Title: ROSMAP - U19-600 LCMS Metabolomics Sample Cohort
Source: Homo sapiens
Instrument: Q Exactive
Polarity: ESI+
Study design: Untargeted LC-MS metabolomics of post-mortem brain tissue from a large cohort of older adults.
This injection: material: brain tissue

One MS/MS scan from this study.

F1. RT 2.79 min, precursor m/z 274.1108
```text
71.0863,17 [C5H11+]
79.0549,18 [C6H7+ loss of C6H13NO4S]
85.0654,10 [C5H9O+ loss of C7H11NO3S]
86.0606,33 [C4H8NO+ loss of C8H12O3S]
93.0704,27 [C7H9+ loss of C5H11NO4S]
97.1017,10 [C7H13+ loss of C5H7NO4S]
99.0444,33 [C5H7O2+ loss of C7H13NO2S]
107.0859,64 [C8H11+ loss of C4H9NO4S]
109.1015,16 [C8H13+ loss of C4H7NO4S]
111.0808,12 [C7H11O+ loss of C5H9NO3S]
117.0701,31 [C9H9+ loss of C3H11NO4S]
122.0271,33 [C3H8NO2S+ loss of C9H12O2]
125.0962,19 [C8H13O+ loss of C4H7NO3S]
132.0115,47 [C4H6NO2S+ loss of C8H14O2]
135.0806,68 [C9H11O+ loss of C3H9NO3S]
136.0837,12
153.0911,65 [C9H13O2+ loss of C3H7NO2S]
193.1225,11 [C12H17O2+ loss of H3NO2S]
210.0952,10 [C11H16NOS+ loss of CH2O2 + H2O]
228.1050,21 [C11H18NO2S+ loss of CH2O2]
256.1001,10 [C12H18NO3S+ loss of H2O]
274.1108,100 [precursor]
```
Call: The ion is C12H20NO4S+. Confidence 0.98.
